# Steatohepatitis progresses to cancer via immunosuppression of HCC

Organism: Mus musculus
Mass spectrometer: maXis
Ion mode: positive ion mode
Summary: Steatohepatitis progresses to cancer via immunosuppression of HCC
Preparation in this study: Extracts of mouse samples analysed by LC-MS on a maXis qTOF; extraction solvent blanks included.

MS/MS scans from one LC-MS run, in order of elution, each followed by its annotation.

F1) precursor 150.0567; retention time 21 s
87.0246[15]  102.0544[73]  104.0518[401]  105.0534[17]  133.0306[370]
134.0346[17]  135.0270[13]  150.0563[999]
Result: C5H11NO2S, seen as [M+H]+; assigned to Methionine, CSCCC(N)C(=O)O. Class: Carboxylic acids and derivatives. Confidence 0.91.
Possible structures for C5H11NO2S [M+H]+ (probability): Methionine, CSCCC(N)C(=O)O: 0.91 | other: 0.09
Peaks: 150.0563 = precursor | 133.0306 = C5H9O2S+ | 104.0518 = C4H10NS+ | 102.0544 = C4H8NO2+

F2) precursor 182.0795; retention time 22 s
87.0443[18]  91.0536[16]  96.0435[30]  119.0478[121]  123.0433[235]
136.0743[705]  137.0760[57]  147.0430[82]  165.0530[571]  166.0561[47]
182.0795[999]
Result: [M+H]+, C9H11NO3, c1(CC(N)C(=O)O)ccc(O)cc1, Tyrosine [level 2]. Belongs to Organic acids and derivatives / Carboxylic acids and derivatives.
Peaks: 182.0795 = precursor | 165.0530 = C9H9O3+ | 147.0430 = C9H7O2+ | 136.0743 = C8H10NO+ | 123.0433 = C7H7O2+ | 119.0478 = C8H7O+ | 91.0536 = C7H7+

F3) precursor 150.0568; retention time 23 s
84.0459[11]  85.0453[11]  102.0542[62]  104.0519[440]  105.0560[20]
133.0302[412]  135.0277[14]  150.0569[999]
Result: C5H11NO2S, seen as [M+H]+; assigned to Methionine, CSCCC(N)C(=O)O. Class: Carboxylic acids and derivatives. Confidence 0.91.
Possible structures for C5H11NO2S [M+H]+ (probability): Methionine, CSCCC(N)C(=O)O: 0.91 | other: 0.09
Peaks: 150.0569 = precursor | 133.0302 = C5H9O2S+ | 104.0519 = C4H10NS+ | 102.0542 = C4H8NO2+

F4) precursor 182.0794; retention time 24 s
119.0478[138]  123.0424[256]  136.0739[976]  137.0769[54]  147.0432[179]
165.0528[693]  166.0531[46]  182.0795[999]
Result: Tyrosine, C9H11NO3, [M+H]+, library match (level 2). SMILES NC(Cc1ccc(O)cc1)C(=O)O. Compound class: Organic acids and derivatives > Carboxylic acids and derivatives.
Peaks: 182.0795 = precursor | 165.0528 = C9H9O3+ | 147.0432 = C9H7O2+ | 136.0739 = C8H10NO+ | 123.0424 = C7H7O2+ | 119.0478 = C8H7O+

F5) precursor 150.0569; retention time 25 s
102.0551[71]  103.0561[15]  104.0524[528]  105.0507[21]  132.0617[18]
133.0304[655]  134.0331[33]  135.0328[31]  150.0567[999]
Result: C5H11NO2S, seen as [M+H]+; assigned to Methionine, CSCCC(N)C(=O)O. Class: Carboxylic acids and derivatives. Confidence 0.91.
Possible structures for C5H11NO2S [M+H]+ (probability): Methionine, CSCCC(N)C(=O)O: 0.91 | other: 0.09
Peaks: 150.0567 = precursor | 133.0304 = C5H9O2S+ | 104.0524 = C4H10NS+ | 102.0551 = C4H8NO2+

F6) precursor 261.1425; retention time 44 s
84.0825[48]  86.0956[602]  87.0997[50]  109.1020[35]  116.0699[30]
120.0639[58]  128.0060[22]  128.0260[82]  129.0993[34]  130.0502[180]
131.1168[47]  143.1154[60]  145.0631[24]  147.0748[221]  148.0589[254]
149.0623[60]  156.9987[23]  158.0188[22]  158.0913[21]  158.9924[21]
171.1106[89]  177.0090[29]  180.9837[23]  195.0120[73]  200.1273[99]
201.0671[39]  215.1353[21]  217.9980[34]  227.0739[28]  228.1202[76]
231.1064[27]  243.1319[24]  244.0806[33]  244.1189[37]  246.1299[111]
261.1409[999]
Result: Ion C11H21N2O5+, likely [M+H]+ of C11H20N2O5; structure open. Class: Carboxylic acids and derivatives. Confidence 0.94.
Possible structures for C11H20N2O5 [M+H]+ (probability): Leu-Glu, CC(C)CC(N)C(=O)NC(CCC(=O)O)C(=O)O: 0.07 | Isoleucylglutamate, CCC(C)C(N)C(=O)NC(CCC(=O)O)C(=O)O: 0.04 | other: 0.89
Peaks: 261.1409 = precursor | 243.1319 = C11H19N2O4+ | 200.1273 = C10H18NO3+ | 171.1106 = C8H15N2O2+ | 148.0589 = C5H10NO4+ | 147.0748 = C5H11N2O3+ | 145.0631 = C10H9O+ | 131.1168 = C6H15N2O+ | 120.0639 = C4H10NO3+ | 116.0699 = C5H10NO2+ | 86.0956 = C5H12N+

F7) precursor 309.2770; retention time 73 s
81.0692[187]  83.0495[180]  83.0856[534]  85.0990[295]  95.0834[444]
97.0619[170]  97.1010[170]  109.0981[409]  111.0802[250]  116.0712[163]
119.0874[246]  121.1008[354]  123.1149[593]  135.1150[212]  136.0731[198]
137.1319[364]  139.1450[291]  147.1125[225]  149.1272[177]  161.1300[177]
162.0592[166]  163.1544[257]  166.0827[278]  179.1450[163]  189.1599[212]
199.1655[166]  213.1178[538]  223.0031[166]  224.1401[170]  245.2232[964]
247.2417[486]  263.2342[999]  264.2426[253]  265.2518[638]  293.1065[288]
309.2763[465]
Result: Ion formula C20H37O2+; adduct and structure open. Confidence 0.99.
Peaks: 309.2763 = precursor | 265.2518 = C18H33O+ | 263.2342 = C18H31O+ | 247.2417 = C18H31+ | 245.2232 = C18H29+ | 161.1300 = C12H17+ | 137.1319 = C10H17+ | 135.1150 = C10H15+ | 123.1149 = C9H15+ | 121.1008 = C9H13+ | 111.0802 = C7H11O+ | 97.1010 = C7H13+ | 83.0856 = C6H11+ | 83.0495 = C5H7O+ | 81.0692 = C6H9+

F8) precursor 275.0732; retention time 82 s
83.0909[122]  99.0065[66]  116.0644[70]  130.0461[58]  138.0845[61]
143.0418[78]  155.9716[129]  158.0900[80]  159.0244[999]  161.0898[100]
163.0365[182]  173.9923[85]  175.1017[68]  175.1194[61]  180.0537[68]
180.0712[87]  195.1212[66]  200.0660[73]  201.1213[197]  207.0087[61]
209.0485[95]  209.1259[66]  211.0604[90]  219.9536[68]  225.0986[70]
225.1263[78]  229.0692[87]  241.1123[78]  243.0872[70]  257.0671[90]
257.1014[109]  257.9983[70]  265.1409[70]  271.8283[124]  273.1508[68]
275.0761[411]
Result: Ion C10H12N4NaO4+, likely [M+Na]+ of C10H12N4O4; structure open. This ion alone may not settle the call. Confidence 0.91.
Peaks: 275.0761 = precursor | 229.0692 = C9H10N4NaO2+ | 143.0418 = C3H8N2NaO3+ | 99.0065 = C4H3O3+

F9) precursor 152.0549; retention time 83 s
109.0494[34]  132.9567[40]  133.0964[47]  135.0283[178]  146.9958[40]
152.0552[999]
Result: Ion formula C4H10NO5+; adduct and structure open. Confidence 1.00.
Peaks: 152.0552 = precursor | 135.0283 = C4H7O5+ | 109.0494 = C3H9O4+

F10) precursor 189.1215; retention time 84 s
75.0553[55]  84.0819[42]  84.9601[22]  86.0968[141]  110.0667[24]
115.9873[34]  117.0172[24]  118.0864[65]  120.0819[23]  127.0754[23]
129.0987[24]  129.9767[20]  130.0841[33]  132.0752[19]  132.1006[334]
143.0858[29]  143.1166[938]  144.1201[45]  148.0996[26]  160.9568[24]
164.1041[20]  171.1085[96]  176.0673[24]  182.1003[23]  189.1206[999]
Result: Ion C8H17N2O3+, likely [M+H]+ of C8H16N2O3; structure open. Class: Carboxylic acids and derivatives. Confidence 0.97.
Possible structures for C8H16N2O3 [M+H]+ (probability): Gly-Ile, CCC(C)C(NC(=O)CN)C(=O)O: 0.17 | other: 0.83
Peaks: 189.1206 = precursor | 143.1166 = C7H15N2O+ | 132.1006 = C6H14NO2+ | 118.0864 = C5H12NO2+ | 86.0968 = C5H12N+ | 75.0553 = C2H7N2O+

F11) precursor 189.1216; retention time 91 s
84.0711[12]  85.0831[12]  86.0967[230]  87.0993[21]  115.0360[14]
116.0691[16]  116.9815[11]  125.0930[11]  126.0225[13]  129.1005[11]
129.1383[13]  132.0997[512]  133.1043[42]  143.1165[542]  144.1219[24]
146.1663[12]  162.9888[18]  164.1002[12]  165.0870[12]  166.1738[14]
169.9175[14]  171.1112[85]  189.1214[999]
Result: Ion formula C8H17N2O3+; adduct and structure open. Class: Carboxylic acids and derivatives. Confidence 1.00.
Peaks: 189.1214 = precursor | 171.1112 = C8H15N2O2+ | 143.1165 = C7H15N2O+ | 132.0997 = C6H14NO2+ | 86.0967 = C5H12N+

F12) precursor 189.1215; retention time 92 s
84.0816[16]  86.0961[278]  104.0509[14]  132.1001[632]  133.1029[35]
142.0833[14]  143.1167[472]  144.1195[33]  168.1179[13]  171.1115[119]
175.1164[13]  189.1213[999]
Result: Ion formula C8H17N2O3+; adduct and structure open. Class: Carboxylic acids and derivatives. Confidence 1.00.
Peaks: 189.1213 = precursor | 171.1115 = C8H15N2O2+ | 143.1167 = C7H15N2O+ | 132.1001 = C6H14NO2+ | 86.0961 = C5H12N+

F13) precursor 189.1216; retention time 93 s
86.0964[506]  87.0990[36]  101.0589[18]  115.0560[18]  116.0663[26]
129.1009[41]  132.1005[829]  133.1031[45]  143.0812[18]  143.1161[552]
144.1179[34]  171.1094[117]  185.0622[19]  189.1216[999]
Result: Ion formula C8H17N2O3+; adduct and structure open. Class: Carboxylic acids and derivatives. Confidence 1.00.
Peaks: 189.1216 = precursor | 143.1161 = C7H15N2O+ | 132.1005 = C6H14NO2+ | 129.1009 = C6H13N2O+ | 86.0964 = C5H12N+

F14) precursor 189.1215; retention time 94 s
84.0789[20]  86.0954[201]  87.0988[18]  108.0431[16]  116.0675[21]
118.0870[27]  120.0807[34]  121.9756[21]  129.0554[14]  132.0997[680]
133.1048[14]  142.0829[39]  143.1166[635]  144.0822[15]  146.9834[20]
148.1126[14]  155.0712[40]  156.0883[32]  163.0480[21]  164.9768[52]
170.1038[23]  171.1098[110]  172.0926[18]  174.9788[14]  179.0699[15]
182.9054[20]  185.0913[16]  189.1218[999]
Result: Ion formula C8H17N2O3+; adduct and structure open. Class: Carboxylic acids and derivatives. Confidence 1.00.
Peaks: 189.1218 = precursor | 143.1166 = C7H15N2O+ | 132.0997 = C6H14NO2+ | 86.0954 = C5H12N+

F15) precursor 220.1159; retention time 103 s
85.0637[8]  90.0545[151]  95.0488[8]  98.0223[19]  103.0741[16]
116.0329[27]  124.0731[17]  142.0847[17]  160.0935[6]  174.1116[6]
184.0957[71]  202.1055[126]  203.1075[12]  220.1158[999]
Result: [M+H]+ of pantothenic acid (C9H17NO5); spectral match. CC(C)(CO)C(O)C(=O)NCCC(=O)O. Belongs to Organooxygen compounds.
Peaks: 220.1158 = precursor | 202.1055 = C9H16NO4+ | 184.0957 = C9H14NO3+ | 174.1116 = C8H16NO3+ | 142.0847 = C7H12NO2+ | 116.0329 = C4H6NO3+ | 103.0741 = C5H11O2+ | 98.0223 = C4H4NO2+ | 95.0488 = C6H7O+ | 90.0545 = C3H8NO2+ | 85.0637 = C5H9O+

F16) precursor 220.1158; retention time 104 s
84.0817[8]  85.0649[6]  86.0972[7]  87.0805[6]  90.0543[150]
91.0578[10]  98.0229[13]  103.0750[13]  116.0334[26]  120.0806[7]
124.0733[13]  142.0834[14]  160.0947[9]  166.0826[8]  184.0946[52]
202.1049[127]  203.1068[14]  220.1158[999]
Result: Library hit: pantothenic acid; C9H17NO5; [M+H]+; C(CNC(=O)C(O)C(C)(C)CO)C(=O)O. Class: Organic oxygen compounds / Organooxygen compounds.
Peaks: 220.1158 = precursor | 202.1049 = C9H16NO4+ | 184.0946 = C9H14NO3+ | 160.0947 = C7H14NO3+ | 116.0334 = C4H6NO3+ | 103.0750 = C5H11O2+ | 98.0229 = C4H4NO2+ | 90.0543 = C3H8NO2+ | 87.0805 = C5H11O+ | 85.0649 = C5H9O+

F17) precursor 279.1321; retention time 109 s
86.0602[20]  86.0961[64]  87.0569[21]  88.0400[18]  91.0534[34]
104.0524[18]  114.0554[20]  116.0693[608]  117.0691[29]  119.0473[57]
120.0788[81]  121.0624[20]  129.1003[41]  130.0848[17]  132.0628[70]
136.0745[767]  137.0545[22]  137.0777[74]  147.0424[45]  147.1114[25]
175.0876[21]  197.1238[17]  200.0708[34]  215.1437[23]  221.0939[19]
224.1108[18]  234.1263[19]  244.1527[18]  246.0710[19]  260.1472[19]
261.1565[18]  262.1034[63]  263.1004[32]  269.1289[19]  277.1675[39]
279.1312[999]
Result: Tentative: tyrosyl-proline (C14H18N2O4, [M+H]+), NC(Cc1ccc(O)cc1)C(=O)N1CCCC1C(=O)O, or a close isomer. Class: Organic acids and derivatives / Carboxylic acids and derivatives.
Peaks: 279.1312 = precursor | 262.1034 = C14H16NO4+ | 147.0424 = C9H7O2+ | 136.0745 = C8H10NO+ | 120.0788 = C8H10N+ | 119.0473 = C8H7O+ | 117.0691 = C9H9+ | 116.0693 = C5H10NO2+ | 91.0534 = C7H7+ | 86.0961 = C5H12N+

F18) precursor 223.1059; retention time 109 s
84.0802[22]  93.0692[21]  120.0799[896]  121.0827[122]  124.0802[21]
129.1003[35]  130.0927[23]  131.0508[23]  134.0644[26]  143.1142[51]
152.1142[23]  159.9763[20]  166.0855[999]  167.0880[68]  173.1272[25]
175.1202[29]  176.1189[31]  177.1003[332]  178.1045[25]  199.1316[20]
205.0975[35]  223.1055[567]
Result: Neutral formula C11H14N2O3 ([M+H]+); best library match Glycyl-L-phenylalanine, SMILES NCC(=O)NC(Cc1ccccc1)C(=O)O. A positional isomer or stereoisomer could give the same spectrum. (Organic acids and derivatives / Carboxylic acids and derivatives).
Peaks: 223.1055 = precursor | 177.1003 = C10H13N2O+ | 166.0855 = C9H12NO2+ | 120.0799 = C8H10N+ phenylalanine immonium | 93.0692 = C7H9+
